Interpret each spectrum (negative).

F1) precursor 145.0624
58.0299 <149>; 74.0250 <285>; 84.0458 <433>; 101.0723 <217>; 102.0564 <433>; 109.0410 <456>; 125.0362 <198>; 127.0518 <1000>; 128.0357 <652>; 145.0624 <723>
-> Level 2: Glutamine | C5H10N2O3 | [M-H]- | NC(=O)CCC(N)C(=O)O. RT = 74 s CE 40.
Peak assignments: 145.0624 = C5H9N2O3- (precursor); 128.0357 = C5H6NO3- loss of NH3; 127.0518 = C5H7N2O2- loss of H2O; 109.0410 = C5H5N2O- loss of 2 H2O; 102.0564 = C4H8NO2- loss of HNCO; 101.0723 = C4H9N2O- loss of CO2; 84.0458 = C4H6NO- loss of CH3NO2; 74.0250 = C2H4NO2- glycinate; 58.0299 = C2H4NO- loss of C3H5NO2

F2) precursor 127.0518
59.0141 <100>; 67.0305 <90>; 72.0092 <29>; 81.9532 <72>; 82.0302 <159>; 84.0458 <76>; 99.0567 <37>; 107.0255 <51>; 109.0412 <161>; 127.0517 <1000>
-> Composition C5H7N2O2-; not identified further. Estimated probability 1.00. RT = 75 s CE 40.
Peak assignments: 127.0517 = C5H7N2O2- (precursor); 109.0412 = C5H5N2O- loss of H2O; 99.0567 = C4H7N2O- loss of CO; 84.0458 = C4H6NO- loss of HNCO; 82.0302 = C4H4NO- loss of CH3NO; 72.0092 = C2H2NO2- loss of C3H5N; 67.0305 = C3H3N2- loss of C2H4O2; 59.0141 = C2H3O2- loss of C3H4N2

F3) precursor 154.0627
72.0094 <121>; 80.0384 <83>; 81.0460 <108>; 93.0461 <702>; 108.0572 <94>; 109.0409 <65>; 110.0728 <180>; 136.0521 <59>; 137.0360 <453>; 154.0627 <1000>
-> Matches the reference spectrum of histidine. Formula C6H9N3O2, ion [M-H]-, structure NC(Cc1c[nH]cn1)C(=O)O. Compound class: Organic acids and derivatives / Carboxylic acids and derivatives. RT = 81 s CE 40.
Peak assignments: 154.0627 = C6H8N3O2- (precursor); 137.0360 = C6H5N2O2- loss of NH3; 136.0521 = C6H6N3O- loss of H2O; 110.0728 = C5H8N3- loss of CO2; 109.0409 = C5H5N2O- loss of CH3NO; 108.0572 = C5H6N3- loss of CH2O2; 93.0461 = C5H5N2- loss of CH3NO2; 81.0460 = C4H5N2- (piece *Cc1c[nH]cn1); 80.0384 = C4H4N2-•; 72.0094 = C2H2NO2- loss of C4H6N2

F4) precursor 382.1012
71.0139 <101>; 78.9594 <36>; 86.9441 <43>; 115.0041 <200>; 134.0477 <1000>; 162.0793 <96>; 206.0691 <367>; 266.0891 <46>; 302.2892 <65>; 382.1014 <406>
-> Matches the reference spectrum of S-N6-succinyladenosine. Formula C14H17N5O8, ion [M-H]-, structure C(O)C1OC(n2cnc3c(NC(CC(=O)O)C(=O)O)ncnc32)C(O)C1O. Belongs to Purine nucleosides. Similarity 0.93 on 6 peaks. RT = 83 s CE 40.
Peak assignments: 382.1014 = C14H16N5O8- (precursor); 206.0691 = C8H8N5O2-; 162.0793 = C7H8N5-; 134.0477 = C5H4N5- deprotonated adenine; 115.0041 = C4H3O4- (piece *C(CC(=O)O)C(=O)O); 71.0139 = C3H3O2-

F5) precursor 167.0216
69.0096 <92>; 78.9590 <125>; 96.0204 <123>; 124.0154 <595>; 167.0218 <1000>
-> Uric acid, O=c1[nH]c(=O)c2[nH]c(O)nc2[nH]1; C5H4N4O3, [M-H]-. No standard was run. Class: Imidazopyrimidines. Estimated probability 0.94. RT = 84 s CE 40.
Possible structures for C5H4N4O3 [M-H]- (probability): 0.94 Uric acid, O=c1[nH]c(=O)c2[nH]c(O)nc2[nH]1; 0.06 none of these
Peak assignments: 167.0218 = C5H3N4O3- (precursor); 124.0154 = C4H2N3O2- loss of HNCO; 96.0204 = C3H2N3O- loss of C2HNO2; 69.0096 = C2HN2O- loss of C3H2N2O2

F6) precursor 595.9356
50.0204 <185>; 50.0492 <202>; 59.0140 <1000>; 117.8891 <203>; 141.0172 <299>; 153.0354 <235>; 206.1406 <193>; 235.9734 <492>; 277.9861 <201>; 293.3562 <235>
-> Unknown. RT = 84 s CE 40.

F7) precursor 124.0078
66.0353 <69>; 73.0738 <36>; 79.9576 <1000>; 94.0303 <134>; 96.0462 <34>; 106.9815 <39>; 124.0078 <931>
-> Taurine, NCCS(=O)(=O)O; C2H7NO3S, [M-H]-. No standard was run. Estimated probability 0.95. RT = 85 s CE 40.
Possible structures for C2H7NO3S [M-H]- (probability): 0.95 Taurine, NCCS(=O)(=O)O; 0.05 none of these

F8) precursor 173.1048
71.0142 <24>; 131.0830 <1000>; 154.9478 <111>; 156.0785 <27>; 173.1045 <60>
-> Composition C6H13N4O2-; not identified further. Estimated probability 1.00. RT = 102 s CE 40.
Peak assignments: 173.1045 = C6H13N4O2- (precursor); 131.0830 = C5H11N2O2- loss of CH2N2

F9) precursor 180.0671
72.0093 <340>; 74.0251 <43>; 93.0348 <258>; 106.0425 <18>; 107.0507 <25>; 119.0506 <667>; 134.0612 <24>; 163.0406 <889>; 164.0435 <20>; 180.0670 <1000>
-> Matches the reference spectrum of Tyrosine. Formula C9H11NO3, ion [M-H]-, structure Oc1ccc(CC(N)C(=O)O)cc1. Compound class: Organic acids and derivatives / Carboxylic acids and derivatives. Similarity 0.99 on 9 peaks. RT = 119 s CE 40.
Peak assignments: 180.0670 = C9H10NO3- (precursor); 163.0406 = C9H7O3- loss of NH3; 134.0612 = C8H8NO- loss of CH2O2; 119.0506 = C8H7O- loss of CH3NO2; 107.0507 = C7H7O- (piece *Cc1ccc(O)cc1); 93.0348 = C6H5O- (piece *c1ccc(O)cc1); 74.0251 = C2H4NO2- glycinate; 72.0093 = C2H2NO2-

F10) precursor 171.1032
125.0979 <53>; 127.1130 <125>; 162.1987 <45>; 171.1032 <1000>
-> Composition C9H15O3-; not identified further. Estimated probability 0.99. RT = 123 s CE 40.
Peak assignments: 171.1032 = C9H15O3- (precursor); 127.1130 = C8H15O- loss of CO2; 125.0979 = C8H13O- loss of CH2O2

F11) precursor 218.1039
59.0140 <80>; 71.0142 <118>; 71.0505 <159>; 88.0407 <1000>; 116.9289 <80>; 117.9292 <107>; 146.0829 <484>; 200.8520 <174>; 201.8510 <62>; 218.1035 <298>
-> [M-H]-, C9H17NO5, CC(C)(CO)C(O)C(=O)NCCC(=O)O, pantothenic acid [level 2]. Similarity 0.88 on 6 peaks. RT = 151 s CE 40.
Peak assignments: 218.1035 = C9H16NO5- (precursor); 146.0829 = C6H12NO3- (piece *NC(=O)C(O)C(C)(C)CO); 88.0407 = C3H6NO2-; 71.0505 = C4H7O- (piece *C(C)(C)CO); 71.0142 = C3H3O2-; 59.0140 = C2H3O2- acetate or sugar cross-ring ion

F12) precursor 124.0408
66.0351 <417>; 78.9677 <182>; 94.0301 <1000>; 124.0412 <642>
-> C6H6NO2-; most likely C6H7NO2 as [M-H]-. No structure assigned. Estimated probability 0.97. RT = 170 s CE 40.
Possible structures for C6H7NO2 [M-H]- (probability): 0.14 5-(hydroxymethyl)-1H-pyrrole-2-carbaldehyde, O=Cc1ccc(CO)[nH]1; 0.14 4-(hydroxymethyl)-1H-pyrrole-2-carbaldehyde, O=Cc1cc(CO)c[nH]1; 0.05 3-(hydroxymethyl)-1H-pyrrole-2-carbaldehyde, O=Cc1[nH]ccc1CO; 0.67 none of these
Peak assignments: 124.0412 = C6H6NO2- (precursor); 94.0301 = C5H4NO- loss of CH2O; 66.0351 = C4H4N- loss of C2H2O2

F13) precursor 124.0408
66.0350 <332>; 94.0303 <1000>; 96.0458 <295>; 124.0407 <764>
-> C6H6NO2-; most likely C6H7NO2 as [M-H]-. No structure assigned. Estimated probability 1.00. RT = 191 s CE 40.
Possible structures for C6H7NO2 [M-H]- (probability): 0.24 5-(hydroxymethyl)-1H-pyrrole-2-carbaldehyde, O=Cc1ccc(CO)[nH]1; 0.13 4-(hydroxymethyl)-1H-pyrrole-2-carbaldehyde, O=Cc1cc(CO)c[nH]1; 0.09 3-(hydroxymethyl)-1H-pyrrole-2-carbaldehyde, O=Cc1[nH]ccc1CO; 0.54 none of these
Peak assignments: 124.0407 = C6H6NO2- (precursor); 96.0458 = C5H6NO- loss of CO; 94.0303 = C5H4NO- loss of CH2O; 66.0350 = C4H4N- loss of C2H2O2

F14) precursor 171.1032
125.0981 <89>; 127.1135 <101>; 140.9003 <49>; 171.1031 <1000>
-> Composition C9H15O3-; not identified further. Estimated probability 0.99. RT = 237 s CE 40.
Peak assignments: 171.1031 = C9H15O3- (precursor); 127.1135 = C8H15O- loss of CO2; 125.0981 = C8H13O- loss of CH2O2

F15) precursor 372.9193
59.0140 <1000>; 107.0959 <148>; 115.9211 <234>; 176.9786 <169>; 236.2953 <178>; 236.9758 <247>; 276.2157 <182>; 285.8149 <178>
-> No annotation. RT = 265 s CE 40.

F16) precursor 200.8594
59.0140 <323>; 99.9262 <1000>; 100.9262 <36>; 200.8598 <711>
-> Unknown. RT = 397 s CE 40.

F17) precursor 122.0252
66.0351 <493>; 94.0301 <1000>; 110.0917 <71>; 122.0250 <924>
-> C6H4NO2-; most likely C6H5NO2 as [M-H]-. No structure assigned. Estimated probability 0.91. RT = 497 s CE 40.
Possible structures for C6H5NO2 [M-H]- (probability): 0.07 4-oxo-1H-pyridine-2-carbaldehyde, O=Cc1cc(=O)cc[nH]1; 0.03 3-hydroxypyridine-2-carbaldehyde, O=Cc1ncccc1O; 0.03 5-hydroxypyridine-2-carbaldehyde, O=Cc1ccc(O)cn1; 0.87 none of these
Peak assignments: 122.0250 = C6H4NO2- (precursor); 94.0301 = C5H4NO- loss of CO; 66.0351 = C4H4N- loss of C2O2

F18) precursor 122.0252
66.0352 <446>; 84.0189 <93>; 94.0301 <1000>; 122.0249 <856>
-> C6H4NO2-; most likely C6H5NO2 as [M-H]-. No structure assigned. Estimated probability 0.90. RT = 537 s CE 40.
Possible structures for C6H5NO2 [M-H]- (probability): 0.06 4-oxo-1H-pyridine-2-carbaldehyde, O=Cc1cc(=O)cc[nH]1; 0.03 2-oxo-2-(1H-pyrrol-2-yl)acetaldehyde, O=CC(=O)c1ccc[nH]1; 0.03 3H-pyrrole-2,4-dicarbaldehyde, O=CC1=CN=C(C=O)C1; 0.88 none of these
Peak assignments: 122.0249 = C6H4NO2- (precursor); 94.0301 = C5H4NO- loss of CO; 66.0352 = C4H4N- loss of C2O2

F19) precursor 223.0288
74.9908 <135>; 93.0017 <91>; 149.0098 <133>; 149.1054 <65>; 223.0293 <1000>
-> Composition C7H11O6S-; not identified further. Estimated probability 0.92. RT = 629 s CE 40.
Peak assignments: 223.0293 = C7H11O6S- (precursor); 149.0098 = C4H5O6- loss of C3H6S; 93.0017 = C2H5O2S-; 74.9908 = C2H3OS-

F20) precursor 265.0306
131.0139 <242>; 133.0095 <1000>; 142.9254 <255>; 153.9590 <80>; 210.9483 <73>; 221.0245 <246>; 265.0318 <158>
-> No confident match or formula. RT = 680 s CE 40.

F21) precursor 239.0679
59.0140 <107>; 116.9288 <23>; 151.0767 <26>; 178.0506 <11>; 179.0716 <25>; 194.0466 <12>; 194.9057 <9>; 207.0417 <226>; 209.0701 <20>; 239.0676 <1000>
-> Composition C10H11N2O5-; not identified further. Class: Phenols. Estimated probability 1.00. RT = 696 s CE 40.
Peak assignments: 239.0676 = C10H11N2O5- (precursor); 207.0417 = C9H7N2O4- loss of CH4O; 194.0466 = C9H8NO4- loss of CH3NO; 178.0506 = C9H8NO3- loss of CH3NO2; 151.0767 = C9H11O2- loss of CN2O3; 59.0140 = C2H3O2-

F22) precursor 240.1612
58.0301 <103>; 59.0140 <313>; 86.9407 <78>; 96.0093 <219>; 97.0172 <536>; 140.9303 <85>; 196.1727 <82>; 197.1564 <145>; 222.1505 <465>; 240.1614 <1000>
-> C13H22NO3-; most likely C13H23NO3 as [M-H]-. No structure assigned. Estimated probability 0.80. RT = 700 s CE 40.
Peak assignments: 240.1614 = C13H22NO3- (precursor); 222.1505 = C13H20NO2- loss of H2O; 97.0172 = C4H3NO2-•; 96.0093 = C4H2NO2-; 59.0140 = C2H3O2-; 58.0301 = C2H4NO-

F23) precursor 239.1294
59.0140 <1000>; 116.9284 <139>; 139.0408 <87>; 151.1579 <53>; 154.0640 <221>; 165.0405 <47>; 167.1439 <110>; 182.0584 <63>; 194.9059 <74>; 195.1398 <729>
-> Composition C13H19O4-; not identified further. Estimated probability 0.99. RT = 712 s CE 40.
Peak assignments: 195.1398 = C12H19O2- loss of CO2; 167.1439 = C11H19O- loss of C2O3; 154.0640 = C8H10O3-•; 139.0408 = C7H7O3-; 59.0140 = C2H3O2-

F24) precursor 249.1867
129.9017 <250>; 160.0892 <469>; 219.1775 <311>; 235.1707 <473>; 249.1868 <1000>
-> Composition C16H25O2-; not identified further. Estimated probability 0.96. RT = 769 s CE 40.
Peak assignments: 249.1868 = C16H25O2- (precursor); 235.1707 = C15H23O2- loss of CH2; 160.0892 = C11H12O-•

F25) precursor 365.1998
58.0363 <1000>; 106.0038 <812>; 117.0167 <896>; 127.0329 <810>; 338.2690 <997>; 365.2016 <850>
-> No annotation. RT = 773 s CE 40.

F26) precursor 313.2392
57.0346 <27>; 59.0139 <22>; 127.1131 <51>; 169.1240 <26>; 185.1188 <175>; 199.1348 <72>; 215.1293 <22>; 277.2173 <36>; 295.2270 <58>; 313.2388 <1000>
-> C18H33O4-; most likely C18H34O4 as [M-H]-. No structure assigned. Estimated probability 0.99. RT = 774 s CE 40.
Possible structures for C18H34O4 [M-H]- (probability): 0.15 CCCCCCC1OC1C(O)CCCCCCCCC(=O)O (in silico); 0.03 8-[3-(1-hydroxyoctyl)oxiran-2-yl]octanoic acid, CCCCCCCC(O)C1OC1CCCCCCCC(=O)O; 0.82 none of these
Peak assignments: 313.2388 = C18H33O4- (precursor); 277.2173 = C18H29O2- loss of 2 H2O; 215.1293 = C11H19O4- loss of C7H14; 199.1348 = C11H19O3-; 185.1188 = C10H17O3-; 169.1240 = C10H17O2-; 127.1131 = C8H15O-; 59.0139 = C2H3O2-; 57.0346 = C3H5O-

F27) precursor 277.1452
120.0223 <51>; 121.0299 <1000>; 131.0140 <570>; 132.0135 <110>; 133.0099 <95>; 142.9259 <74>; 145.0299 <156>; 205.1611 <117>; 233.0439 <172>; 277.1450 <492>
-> C16H21O4-; most likely C16H22O4 as [M-H]-. No structure assigned. Class: Benzene and substituted derivatives. Estimated probability 0.99. RT = 776 s CE 40.
Possible structures for C16H22O4 [M-H]- (probability): 0.29 Mono(2-ethylhexyl) terephthalate, CCCCC(CC)COC(=O)c1ccc(C(=O)O)cc1; 0.05 3-(2-ethylhexoxycarbonyl)benzoic acid, CCCCC(CC)COC(=O)c1cccc(C(=O)O)c1; 0.04 4-octoxycarbonylbenzoic acid, CCCCCCCCOC(=O)c1ccc(C(=O)O)cc1; 0.62 none of these
Peak assignments: 277.1450 = C16H21O4- (precursor); 205.1611 = C14H21O- loss of C2O3; 145.0299 = C9H5O2-; 121.0299 = C7H5O2-

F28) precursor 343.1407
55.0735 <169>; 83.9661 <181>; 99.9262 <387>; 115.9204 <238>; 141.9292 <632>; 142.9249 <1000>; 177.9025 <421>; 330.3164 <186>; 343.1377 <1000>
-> Not annotated. RT = 779 s CE 40.

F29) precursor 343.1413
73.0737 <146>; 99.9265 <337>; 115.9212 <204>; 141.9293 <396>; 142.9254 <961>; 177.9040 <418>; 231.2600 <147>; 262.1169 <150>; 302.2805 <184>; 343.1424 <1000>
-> No confident match or formula. RT = 790 s CE 40.

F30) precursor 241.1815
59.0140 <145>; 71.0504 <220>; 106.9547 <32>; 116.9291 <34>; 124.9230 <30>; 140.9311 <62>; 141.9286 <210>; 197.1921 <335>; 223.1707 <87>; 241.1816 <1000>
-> C14H25O3-; most likely C14H26O3 as [M-H]-. No structure assigned. Estimated probability 0.92. RT = 797 s CE 40.
Possible structures for C14H26O3 [M-H]- (probability): 0.07 4-keto myristic acid, CCCCCCCCCCC(=O)CCC(=O)O; 0.03 12-oxotetradecanoic acid, CCC(=O)CCCCCCCCCCC(=O)O; 0.90 none of these
Peak assignments: 241.1816 = C14H25O3- (precursor); 223.1707 = C14H23O2- loss of H2O; 197.1921 = C13H25O- loss of CO2; 71.0504 = C4H7O-; 59.0140 = C2H3O2-

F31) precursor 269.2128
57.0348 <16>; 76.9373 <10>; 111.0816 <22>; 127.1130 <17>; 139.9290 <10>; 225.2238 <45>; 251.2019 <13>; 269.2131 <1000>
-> Composition C16H29O3-; not identified further. Estimated probability 1.00. RT = 799 s CE 40.
Peak assignments: 269.2131 = C16H29O3- (precursor); 251.2019 = C16H27O2- loss of H2O; 225.2238 = C15H29O- loss of CO2; 127.1130 = C8H15O-; 111.0816 = C7H11O-; 57.0348 = C3H5O-

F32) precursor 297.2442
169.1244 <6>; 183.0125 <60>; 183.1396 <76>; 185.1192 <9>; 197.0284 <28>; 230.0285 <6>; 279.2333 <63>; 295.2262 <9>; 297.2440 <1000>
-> Composition C18H33O3-; not identified further. Class: Fatty Acyls. Estimated probability 1.00. RT = 810 s CE 40.
Peak assignments: 297.2440 = C18H33O3- (precursor); 279.2333 = C18H31O2- loss of H2O; 185.1192 = C10H17O3-; 183.1396 = C11H19O2-; 169.1244 = C10H17O2-

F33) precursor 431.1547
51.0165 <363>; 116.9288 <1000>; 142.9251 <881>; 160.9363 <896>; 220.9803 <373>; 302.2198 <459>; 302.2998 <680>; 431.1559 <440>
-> Unknown. RT = 816 s CE 40.

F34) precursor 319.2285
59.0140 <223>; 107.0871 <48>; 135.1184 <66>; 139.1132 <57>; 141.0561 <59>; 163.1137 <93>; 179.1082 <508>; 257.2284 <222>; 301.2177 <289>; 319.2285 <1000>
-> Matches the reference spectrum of FA 20:4;O: C20H32O3, ion [M-H]-. (fatty acid). RT = 816 s CE 40.
Peak assignments: 319.2285 = C20H31O3- (precursor); 301.2177 = C20H29O2- loss of H2O; 257.2284 = C19H29- loss of CH2O3; 179.1082 = C11H15O2-; 163.1137 = C11H15O-; 139.1132 = C9H15O-; 135.1184 = C10H15-; 107.0871 = C8H11-; 59.0140 = C2H3O2-

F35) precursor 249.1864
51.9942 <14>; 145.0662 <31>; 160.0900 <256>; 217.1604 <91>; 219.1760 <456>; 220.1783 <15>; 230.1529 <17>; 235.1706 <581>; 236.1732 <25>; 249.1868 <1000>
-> C16H25O2-; most likely C16H26O2 as [M-H]-. No structure assigned. Estimated probability 0.99. RT = 819 s CE 40.
Possible structures for C16H26O2 [M-H]- (probability): 0.24 2,6-ditert-butyl-4-(methoxymethyl)phenol, COCc1cc(C(C)(C)C)c(O)c(C(C)(C)C)c1; 0.06 4-(methoxymethyl)-2,6-bis(2-methylpropyl)phenol, COCc1cc(CC(C)C)c(O)c(CC(C)C)c1; 0.06 Cc1cc(C(C)(C)CC(C)(C)C)cc(CO)c1O; 0.04 2,6-di(butan-2-yl)-4-(methoxymethyl)phenol, CCC(C)c1cc(COC)cc(C(C)CC)c1O; 0.60 none of these
Peak assignments: 249.1868 = C16H25O2- (precursor); 235.1706 = C15H23O2- loss of CH2; 219.1760 = C15H23O- loss of CH2O; 217.1604 = C15H21O- loss of CH4O; 160.0900 = C11H12O-•

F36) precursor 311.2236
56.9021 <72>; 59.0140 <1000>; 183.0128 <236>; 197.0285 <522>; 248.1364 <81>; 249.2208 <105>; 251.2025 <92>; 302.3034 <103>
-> Composition C18H31O4-; not identified further. Estimated probability 0.97. RT = 821 s CE 40.
Peak assignments: 251.2025 = C16H27O2- loss of C2H4O2; 59.0140 = C2H3O2-

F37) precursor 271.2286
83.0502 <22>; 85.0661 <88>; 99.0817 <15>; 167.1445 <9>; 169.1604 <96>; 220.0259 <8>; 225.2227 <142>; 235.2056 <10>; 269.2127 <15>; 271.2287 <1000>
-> Composition C16H31O3-; not identified further. Class: Fatty Acyls. Estimated probability 1.00. RT = 823 s CE 40.
Peak assignments: 271.2287 = C16H31O3- (precursor); 225.2227 = C15H29O- loss of CH2O2; 169.1604 = C11H21O-; 167.1445 = C11H19O-; 99.0817 = C6H11O-; 85.0661 = C5H9O-; 83.0502 = C5H7O-

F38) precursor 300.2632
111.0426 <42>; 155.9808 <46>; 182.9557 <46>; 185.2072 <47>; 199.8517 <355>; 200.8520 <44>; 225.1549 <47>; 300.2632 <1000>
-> Unassigned. RT = 830 s CE 40.

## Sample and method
Organism or sample type: Mus musculus
Instrument: Thermo Q Exactive HF hybrid Orbitrap
Study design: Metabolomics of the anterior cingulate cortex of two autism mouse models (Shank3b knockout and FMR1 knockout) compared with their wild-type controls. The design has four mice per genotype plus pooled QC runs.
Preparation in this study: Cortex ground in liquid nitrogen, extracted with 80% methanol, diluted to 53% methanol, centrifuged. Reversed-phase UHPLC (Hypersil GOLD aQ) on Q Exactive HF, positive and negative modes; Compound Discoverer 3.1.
Sample: genotype: wild type; strain: C57 (wild-type control for Shank3b); material: anterior cingulate cortex; chromatography: Reversed phase; Thermo Hypersil GOLD aQ (100 x 2.1mm,1.9um)
Data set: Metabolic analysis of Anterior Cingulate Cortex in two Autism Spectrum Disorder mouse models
